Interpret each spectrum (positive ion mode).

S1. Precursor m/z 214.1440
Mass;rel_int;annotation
81.0702;0.14;C6H9+
99.0806;0.04;C6H11O+
116.0708;1.00;C5H10NO2+ (loss of C6H10O)
168.1386;0.05;C10H18NO+ (loss of CH2O2)
214.1441;0.12;C11H20NO3+ precursor
Interpretation: Ion C11H20NO3+, likely [M+H]+ of C11H19NO3; structure open. Class: Carboxylic acids and derivatives. tR 173 s.
Structure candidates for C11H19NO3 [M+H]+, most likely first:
  1-(4-methylpentanoyl)pyrrolidine-2-carboxylic acid, CC(C)CCC(=O)N1CCCC1C(=O)O (in silico) (0.10)
  1-hexanoylpyrrolidine-2-carboxylic acid, CCCCCC(=O)N1CCCC1C(=O)O (0.04)
  something else (0.86)

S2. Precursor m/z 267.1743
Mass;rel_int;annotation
81.0701;0.04;C6H9+
95.0856;0.06;C7H11+
167.0858;0.05;C13H11+
169.1014;0.10;C13H13+ (loss of C6H10O)
173.0962;0.10;C12H13O+ (loss of C7H10)
181.1015;0.07;C14H13+ (loss of C5H10O)
183.1168;0.04;
185.0968;0.04;
187.1123;0.10;C13H15O+ (loss of C6H8)
193.1009;0.07;C15H13+ (loss of C4H10O)
195.1162;0.03;
197.0963;0.09;C14H13O+ (loss of C5H10)
199.1124;0.03;
207.1173;0.05;C16H15+ (loss of C3H8O)
209.1332;0.20;C16H17+ (loss of C3H6O)
210.1404;0.05;
211.1121;1.00;C15H15O+ (loss of C4H8)
221.1325;0.03;
225.1279;0.12;C16H17O+ (loss of C3H6)
238.1720;0.03;
249.1641;0.18;C19H21+ (loss of H2O)
267.1748;0.58;C19H23O+ precursor
Interpretation: Composition C19H23O+; not identified further. tR 182 s.

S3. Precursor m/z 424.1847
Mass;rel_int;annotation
126.0218;0.01;
162.0524;0.02;C7H9NNaO2+
180.0634;0.18;C7H11NNaO3+
188.0688;0.01;
281.1265;0.14;C15H18N2NaO2+
281.1567;0.01;
309.1217;0.03;C16H18N2NaO3+
324.1340;0.01;
327.1320;0.47;C16H20N2NaO4+ (loss of C5H7NO)
380.1953;0.01;
396.1907;0.01;
424.1850;1.00;C21H27N3NaO5+ precursor
Interpretation: Ion C21H27N3NaO5+, likely [M+Na]+ of C21H27N3O5; structure open. tR 154 s.
Structure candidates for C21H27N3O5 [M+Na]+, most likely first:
  CC(=O)N1CCCC1C(=O)NC(Cc1ccccc1)C(=O)N1CCCC1C(=O)O (in silico) (0.21)
  something else (0.79)

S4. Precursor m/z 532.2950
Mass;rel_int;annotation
121.1015;0.07;C9H13+
126.0222;1.00;C2H8NO3S+
157.1015;0.08;C12H13+
159.1171;0.08;C12H15+
196.0274;0.10;C5H10NO5S+
197.1328;0.08;C15H17+
199.1489;0.07;C15H19+
208.0643;0.37;C7H14NO4S+
211.1486;0.16;C16H19+
225.1641;0.10;C17H21+
261.1649;0.08;C20H21+
293.2286;0.09;
307.2429;0.08;C23H31+
317.2266;0.17;C24H29+
335.2375;0.75;C24H31O+
353.2474;0.38;C24H33O2+
354.2523;0.07;
460.2530;0.34;C26H38NO4S+ (loss of H8O4)
478.2623;0.65;C26H40NO5S+ (loss of 3 H2O)
479.2658;0.34;C23H43O8S+ (loss of C3H3N)
496.2743;0.30;C26H42NO6S+ (loss of 2 H2O)
514.2814;0.07;
Interpretation: Composition C26H46NO8S+; not identified further. Class: Steroids and steroid derivatives. tR 154 s.

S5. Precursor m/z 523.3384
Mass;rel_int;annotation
81.0702;0.03;
87.0555;0.28;C3H7N2O+
88.0395;0.16;C3H6NO2+
133.0610;1.00;C4H9N2O3+
135.1169;0.03;
145.1014;0.03;
147.1173;0.04;C11H15+
159.1171;0.06;C12H15+
161.1329;0.08;C12H17+
199.1488;0.03;
211.1484;0.03;
213.1639;0.03;
319.2420;0.09;
337.2531;0.23;
355.2620;0.06;C24H35O2+
424.2848;0.03;
452.2801;0.14;C28H38NO4+ (loss of H9NO3)
469.3073;0.11;C28H41N2O4+ (loss of 3 H2O)
470.2907;0.18;C28H40NO5+ (loss of 2 H2O + NH3)
487.3179;0.26;C28H43N2O5+ (loss of 2 H2O)
505.3297;0.05;C28H45N2O6+ (loss of H2O)
523.3403;0.04;C28H47N2O7+ precursor
Interpretation: Ion C28H47N2O7+, likely [M+H]+ of C28H46N2O7; structure open. Class: Steroids and steroid derivatives. tR 174 s.

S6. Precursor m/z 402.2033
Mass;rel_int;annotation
112.0758;0.66;C6H10NO+
116.0708;0.26;C5H10NO2+
126.0219;0.16;
140.0708;1.00;C7H10NO2+
151.0767;0.04;
165.0916;0.08;C10H13O2+
189.0920;0.06;C12H13O2+
189.1278;0.04;
203.1075;0.05;C13H15O2+
213.1280;0.05;C15H17O+
217.1236;0.07;C14H17O2+
225.1648;0.04;
231.1377;0.16;C15H19O2+
241.1223;0.08;C16H17O2+
259.1322;0.50;
285.1867;0.06;
287.1388;0.09;C16H19N2O3+
303.1956;0.09;C19H27O3+ (loss of C2HN3O2)
331.1919;0.07;C20H27O4+ (loss of CHN3O)
349.2012;0.06;
367.2135;0.06;
384.1476;0.20;
Interpretation: Ion C21H28N3O5+, likely [M+H]+ of C21H27N3O5; structure open. Class: Polypeptides. tR 160 s.
Structure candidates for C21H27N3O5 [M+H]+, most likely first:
  CC(=O)N1CCCC1C(=O)NC(Cc1ccccc1)C(=O)N1CCCC1C(=O)O (in silico) (0.22)
  something else (0.78)

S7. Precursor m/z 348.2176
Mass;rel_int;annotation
95.0857;0.02;
143.0858;0.02;
155.0854;0.01;
161.0963;0.01;
173.0964;0.03;
185.0965;0.01;
187.1122;0.03;
191.1067;0.01;
197.0966;0.02;
199.1120;0.02;
207.1175;0.02;
209.1328;0.09;
211.1121;0.23;
211.1483;0.02;
225.1273;0.03;
249.1642;0.10;C19H21+ (loss of CH9NO4)
267.1748;1.00;C19H23O+ (loss of CH7NO3)
277.1588;0.01;
285.1854;0.28;C19H25O2+ (loss of CH5NO2)
295.1697;0.03;
313.1804;0.15;C20H25O3+ (loss of H2O + NH3)
331.1910;0.38;C20H27O4+ (loss of NH3)
Interpretation: Ion C20H30NO4+, likely [M+NH4]+ of C20H26O4; structure open. tR 181 s.
Structure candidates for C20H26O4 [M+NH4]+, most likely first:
  C=C(CO)c1ccc2c(c1)C(O)CC1C(C)(C(=O)O)CCCC21C (0.07)
  15-Hydroxy-7-oxodehydroabietic acid, CC(C)(O)c1ccc2c(c1)C(=O)CC1C(C)(C(=O)O)CCCC21C (0.03)
  something else (0.90)

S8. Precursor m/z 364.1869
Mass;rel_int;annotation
110.0624;0.37;
114.0574;0.10;
116.0730;0.18;
125.0735;0.10;
128.0730;0.10;
153.1412;0.10;
179.1183;0.11;C10H15N2O+
183.0770;0.11;C8H11N2O3+
193.1339;0.34;C11H17N2O+
195.1496;0.09;C11H19N2O+
207.1131;0.22;C11H15N2O2+
211.0717;0.06;C9H11N2O4+
221.1290;0.37;C12H17N2O2+
223.1445;0.23;C12H19N2O2+
239.1397;0.13;C12H19N2O3+
249.1237;0.10;C13H17N2O3+
251.1027;0.07;C12H15N2O4+
280.1299;0.05;C13H18N3O4+ (loss of C5H8O)
292.2023;0.33;C16H26N3O2+ (loss of C2O3)
320.1971;0.08;C17H26N3O3+ (loss of CO2)
336.1924;1.00;C17H26N3O4+ (loss of CO)
364.1864;0.25;C18H26N3O5+ precursor
Interpretation: Composition C18H26N3O5+; not identified further. tR 162 s.

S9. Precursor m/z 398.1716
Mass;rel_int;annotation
130.0653;0.09;C9H8N+
158.0603;0.01;
209.1071;0.01;
227.1183;1.00;C14H15N2O+
255.1132;0.93;C15H15N2O2+
283.1082;0.24;C16H15N2O3+
398.1717;0.06;C21H24N3O5+ precursor
Interpretation: Ion C21H24N3O5+, likely [M+H]+ of C21H23N3O5; structure open. Class: Carboxylic acids and derivatives. tR 163 s.

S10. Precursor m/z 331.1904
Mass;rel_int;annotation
107.0856;0.21;C8H11+
109.1013;0.05;C8H13+
133.1013;0.06;C10H13+
145.0650;0.07;C10H9O+
147.0806;1.00;C10H11O+
153.0907;0.04;C9H13O2+
161.0963;0.12;C11H13O+
173.0964;0.13;C12H13O+
185.0962;0.06;C13H13O+
187.1118;0.06;C13H15O+
197.0968;0.05;C14H13O+
199.1116;0.06;C14H15O+
211.1120;0.13;C15H15O+
225.1279;0.09;C16H17O+
239.1800;0.05;C18H23+ (loss of C2H4O4)
249.1642;0.04;C19H21+ (loss of CH6O4)
255.1754;0.05;C18H23O+ (loss of C2H4O3)
267.1747;0.57;C19H23O+ (loss of CH2O2 + H2O)
285.1852;0.10;C19H25O2+ (loss of CH2O2)
301.1814;0.05;C19H25O3+ (loss of CH2O)
313.1801;0.44;C20H25O3+ (loss of H2O)
331.1908;0.69;C20H27O4+ precursor
Interpretation: Composition C20H27O4+; not identified further. tR 170 s.

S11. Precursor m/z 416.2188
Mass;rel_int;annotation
116.0707;0.16;C5H10NO2+
126.0915;0.73;C7H12NO+
154.0864;1.00;C8H12NO2+
273.1601;0.05;C16H21N2O2+
291.1052;0.01;
301.1549;0.08;C17H21N2O3+
Interpretation: Ion C22H30N3O5+, likely [M+H]+ of C22H29N3O5; structure open. tR 168 s.

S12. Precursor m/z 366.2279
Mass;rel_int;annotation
81.0701;0.01;
95.0856;0.02;
155.0856;0.01;
173.0963;0.04;C12H13O+
185.0960;0.01;
187.1119;0.03;
197.0963;0.02;
199.1121;0.02;
207.1172;0.01;
209.1327;0.09;
211.1120;0.24;
211.1481;0.02;
225.1277;0.03;
239.1428;0.01;
249.1641;0.08;C19H21+
267.1746;1.00;C19H23O+ (loss of CH9NO4)
277.1589;0.01;
285.1852;0.25;C19H25O2+ (loss of CH7NO3)
295.1696;0.03;
313.1801;0.20;C20H25O3+ (loss of 2 H2O + NH3)
331.1907;0.39;C20H27O4+ (loss of H2O + NH3)
Interpretation: Ion C20H32NO5+, likely [M+NH4]+ of C20H28O5; structure open. Class: Prenol lipids. tR 181 s.

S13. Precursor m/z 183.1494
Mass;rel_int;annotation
83.0493;0.06;C5H7O+
84.0811;0.02;
85.0649;0.06;C5H9O+ (loss of C5H10N2)
100.0757;0.59;C5H10NO+ (loss of C5H9N)
113.9637;0.11;
131.9741;0.01;
141.9586;0.03;
156.1385;1.00;C9H18NO+ (loss of HCN)
159.9695;0.01;
183.1494;0.16;C10H19N2O+ precursor
Interpretation: Ion C10H19N2O+, likely [M+H]+ of C10H18N2O; structure open. tR 179 s.

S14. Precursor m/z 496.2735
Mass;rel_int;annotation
95.0858;0.08;C7H11+
119.0857;0.11;C9H11+
123.0804;0.09;C8H11O+
126.0222;1.00;C2H8NO3S+
133.1013;0.15;C10H13+
149.0966;0.09;C10H13O+
159.1170;0.07;C12H15+
175.1127;0.10;C12H15O+
183.1170;0.07;C14H15+
208.0640;0.26;C7H14NO4S+
209.1328;0.07;C16H17+
211.1488;0.16;C16H19+
225.1640;0.18;C17H21+
229.1593;0.26;C16H21O+
243.1749;0.33;C17H23O+
311.2011;0.07;C21H27O2+
317.2281;0.08;C24H29+
335.2375;0.51;C24H31O+
353.2481;0.81;C24H33O2+
368.1893;0.09;C19H30NO4S+
460.2539;0.12;C26H38NO4S+ (loss of 2 H2O)
478.2630;0.75;C26H40NO5S+ (loss of H2O)
Interpretation: Composition C26H42NO6S+; not identified further. Class: Steroids and steroid derivatives. tR 154 s.

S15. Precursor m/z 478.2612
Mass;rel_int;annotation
95.0858;0.06;C7H11+
126.0222;0.66;C2H8NO3S+
157.1017;0.11;C12H13+
159.1171;0.06;C12H15+
169.1015;0.07;C13H13+
183.1171;0.10;C14H15+
185.1329;0.07;C14H17+
197.1330;0.06;C15H17+
199.1487;0.13;C15H19+
208.0637;0.32;C7H14NO4S+
209.1326;0.09;C16H17+
211.1489;0.06;C16H19+
225.1638;0.08;C17H21+
227.1431;0.18;C16H19O+
229.1586;0.08;C16H21O+
235.1478;0.17;C18H19+
253.1594;0.13;C18H21O+
317.2264;0.27;C24H29+
335.2375;1.00;C24H31O+
353.2486;0.26;C24H33O2+
460.2521;0.39;C26H38NO4S+ (loss of H2O)
478.2656;0.62;C26H40NO5S+ precursor
Interpretation: Composition C26H40NO5S+; not identified further. Class: Steroids and steroid derivatives. tR 160 s.

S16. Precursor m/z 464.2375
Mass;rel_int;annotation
108.0785;0.01;
136.0367;0.01;
137.0211;0.01;C5H6NaO3+
138.0528;0.06;C5H9NNaO2+
140.0685;0.02;C5H11NNaO2+
154.0842;0.01;
155.0315;0.01;C5H8NaO4+
207.1468;0.01;C10H20N2NaO+
222.1108;0.01;C10H17NNaO3+
237.1212;0.02;C10H18N2NaO3+
249.1214;0.02;C11H18N2NaO3+
250.1055;0.04;C11H17NNaO4+
253.1525;0.09;C11H22N2NaO3+
268.1158;0.11;C11H19NNaO5+
321.1788;0.10;C15H26N2NaO4+
349.1733;0.03;C16H26N2NaO5+
350.2053;0.14;C16H29N3NaO4+
367.1844;0.21;C16H28N2NaO6+ (loss of C5H7NO)
436.2407;0.01;
464.2373;1.00;C21H35N3NaO7+ precursor
Interpretation: Ion C21H35N3NaO7+, likely [M+Na]+ of C21H35N3O7; structure open. Class: Carboxylic acids and derivatives. tR 152 s.
Structure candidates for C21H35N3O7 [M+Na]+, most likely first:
  CC(C)CC(NC(=O)CCCC(=O)O)C(=O)NC(C(=O)N1CCCC1C(=O)O)C(C)C (in silico) (0.17)
  COC(=O)CCC(=O)NC(CC(C)C)C(=O)NC(C(=O)N1CCCC1C(=O)O)C(C)C (0.04)
  CCC(C)C(NC(=O)CCCC(=O)O)C(=O)NC(C(=O)N1CCCC1C(=O)O)C(C)C (in silico) (0.03)
  something else (0.76)

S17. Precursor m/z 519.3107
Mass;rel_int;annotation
95.0858;0.04;C7H11+
109.1015;0.04;C8H13+
121.1014;0.04;C9H13+
126.0221;0.85;C2H8NO3S+
133.1012;0.04;C10H13+
147.1170;0.05;C11H15+
159.1171;0.09;C12H15+
161.1327;0.08;C12H17+
173.1326;0.05;C13H17+
185.1326;0.04;C14H17+
199.1483;0.06;C15H19+
263.1798;0.05;
279.2109;0.06;
281.2270;0.17;
295.2416;0.08;
299.2369;0.08;
305.2268;0.15;
323.2373;0.43;
341.2479;0.19;C23H33O2+
448.2521;0.34;C25H38NO4S+ (loss of H9NO3)
466.2629;1.00;C25H40NO5S+ (loss of 2 H2O + NH3)
484.2732;0.12;C25H42NO6S+ (loss of H2O + NH3)
Interpretation: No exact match. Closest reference: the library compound, CC(CCC(=O)O)C1CCC2C3C(O)CC4CC(NCCS(=O)(=O)O)CCC4(C)C3CCC12C ([M+NH4]+ 517.3306), shifted by +1.9793 (+O -CH2). So [M+NH4]+ of C25H43NO7S. The formula is firmer than the structure. tR 152 s.

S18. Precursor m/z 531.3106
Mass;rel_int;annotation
126.0221;0.24;C2H8NO3S+
157.1014;0.03;
183.1168;0.03;
197.1327;0.03;
199.1482;0.05;C15H19+
208.0641;0.16;C7H14NO4S+
209.1328;0.07;
223.1488;0.03;
225.1639;0.04;
227.1434;0.13;C16H19O+
229.1593;0.04;
235.1485;0.14;
253.1590;0.15;
261.1645;0.03;
317.2267;0.26;
335.2374;0.89;
353.2478;0.13;
378.1737;0.08;
460.2520;0.65;C26H38NO4S+ (loss of H9NO3)
478.2628;1.00;C26H40NO5S+ (loss of 2 H2O + NH3)
496.2732;0.16;C26H42NO6S+ (loss of H2O + NH3)
514.2839;0.22;C26H44NO7S+ (loss of NH3)
Interpretation: Composition C26H47N2O7S+; not identified further. Class: Steroids and steroid derivatives. tR 159 s.

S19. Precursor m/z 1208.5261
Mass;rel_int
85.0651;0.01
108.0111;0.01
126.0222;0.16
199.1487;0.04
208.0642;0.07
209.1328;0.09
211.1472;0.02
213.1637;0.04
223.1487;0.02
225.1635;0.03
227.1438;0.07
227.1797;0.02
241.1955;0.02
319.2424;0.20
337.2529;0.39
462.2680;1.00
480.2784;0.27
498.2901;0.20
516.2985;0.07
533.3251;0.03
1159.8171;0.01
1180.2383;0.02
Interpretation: Unknown. tR 166 s.

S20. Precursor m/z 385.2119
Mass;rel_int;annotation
107.0496;0.02;
121.0649;0.11;C8H9O+
149.0600;0.25;C9H9O2+
178.0865;0.01;
219.1498;0.06;C13H19N2O+
220.1336;1.00;C13H18NO2+
237.1601;0.71;C13H21N2O2+
260.1286;0.01;
268.1783;0.01;
286.1889;0.01;
332.1959;0.01;
350.2032;0.01;
367.2029;0.02;
385.2131;0.34;C22H29N2O4+ precursor
Interpretation: Composition C22H29N2O4+; not identified further. tR 168 s.

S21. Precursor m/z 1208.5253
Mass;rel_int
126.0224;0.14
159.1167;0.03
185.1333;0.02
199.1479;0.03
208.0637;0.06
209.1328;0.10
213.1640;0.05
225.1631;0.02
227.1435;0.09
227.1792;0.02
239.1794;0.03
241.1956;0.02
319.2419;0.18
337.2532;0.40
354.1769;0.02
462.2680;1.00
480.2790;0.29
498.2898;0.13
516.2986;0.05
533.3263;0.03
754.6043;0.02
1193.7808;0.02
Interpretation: Not annotated. tR 169 s.

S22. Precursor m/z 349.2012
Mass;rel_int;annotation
107.0857;0.12;C8H11+
133.1013;0.04;C10H13+
147.0806;0.35;C10H11O+
161.0965;0.04;
173.0962;0.05;C12H13O+
180.1024;0.05;
187.1122;0.04;
199.1114;0.06;C14H15O+
211.1121;0.07;
224.0921;0.12;
225.1287;0.04;
225.1634;0.05;C17H21+
239.1790;0.03;
243.1741;0.03;
257.1901;0.04;
267.1746;0.28;C19H23O+ (loss of CH6O4)
285.1845;0.11;C19H25O2+ (loss of CH2O2 + H2O)
289.1807;0.03;
303.1958;0.11;C19H27O3+ (loss of CH2O2)
313.1801;0.29;C20H25O3+ (loss of 2 H2O)
331.1908;1.00;C20H27O4+ (loss of H2O)
349.2015;0.62;C20H29O5+ precursor
Interpretation: Ion C20H29O5+, likely [M+H]+ of C20H28O5; structure open. tR 169 s.

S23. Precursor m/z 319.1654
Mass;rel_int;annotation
106.0651;0.03;
124.0758;0.04;C7H10NO+
126.0915;0.03;
132.0809;0.02;
134.0601;0.02;
135.0681;0.02;
136.0757;0.02;
138.0916;0.02;
148.0758;0.96;C9H10NO+
149.0838;0.03;
150.0917;0.02;
166.0865;1.00;C9H12NO2+
176.0708;0.04;C10H10NO2+
178.0864;0.02;
194.0814;0.52;C10H12NO3+
231.1496;0.06;C14H19N2O+ (loss of C3H4O3)
259.1444;0.04;C15H19N2O2+ (loss of C2H4O2)
273.1600;0.35;C16H21N2O2+ (loss of CH2O2)
283.1447;0.03;
291.1704;0.03;
301.1549;0.20;C17H21N2O3+ (loss of H2O)
319.1650;0.05;C17H23N2O4+ precursor
Interpretation: Ion C17H23N2O4+, likely [M+H]+ of C17H22N2O4; structure open. tR 165 s.

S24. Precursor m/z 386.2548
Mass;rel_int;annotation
95.0858;0.08;C7H11+
107.0858;0.10;C8H11+
109.1015;0.10;C8H13+
121.1015;0.14;C9H13+
145.1011;0.10;C11H13+
169.1017;0.11;C13H13+
195.1171;0.12;C15H15+
199.1484;0.14;C15H19+
209.1158;0.19;
209.1345;0.17;
211.1489;0.07;C16H19+
241.1959;0.27;C18H25+
251.1799;1.00;C19H23+
269.1907;0.62;C19H25O+
275.1644;0.14;C17H23O3+
287.2010;0.79;C19H27O2+ (loss of CH9NO4)
297.1855;0.84;C20H25O2+ (loss of H11NO4)
315.1959;1.00;C20H27O3+ (loss of H9NO3)
316.1913;0.55;C19H26NO3+ (loss of CH10O3)
333.2065;0.56;C20H29O4+ (loss of 2 H2O + NH3)
351.2177;0.08;C20H31O5+ (loss of H2O + NH3)
358.2024;0.12;
Interpretation: Level 4: C20H35NO6 | [M+H]+. tR 158 s.

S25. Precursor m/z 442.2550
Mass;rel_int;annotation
86.0966;0.47;C5H12N+
87.0439;0.02;
115.0390;0.03;
116.0707;0.73;C5H10NO2+
182.1178;0.05;C10H16NO2+
200.1283;0.72;C10H18NO3+
215.1393;0.42;C10H19N2O3+
228.1233;1.00;C11H18NO4+
327.1919;0.20;C16H27N2O5+
Interpretation: Ion C21H36N3O7+, likely [M+H]+ of C21H35N3O7; structure open. Class: Carboxylic acids and derivatives. tR 153 s.
Structure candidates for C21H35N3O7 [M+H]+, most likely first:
  CC(C)CC(NC(=O)CCCC(=O)O)C(=O)NC(C(=O)N1CCCC1C(=O)O)C(C)C (in silico) (0.07)
  CCC(C)C(NC(=O)CCCC(=O)O)C(=O)NC(C(=O)N1CCCC1C(=O)O)C(C)C (in silico) (0.04)
  COC(=O)CCC(=O)NC(CC(C)C)C(=O)NC(C(=O)N1CCCC1C(=O)O)C(C)C (0.04)
  something else (0.85)

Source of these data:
Organism: Mus musculus
Instrument: Q Exactive
Material: feces
Dataset: IHCair BSH mouse fecal QE
Repository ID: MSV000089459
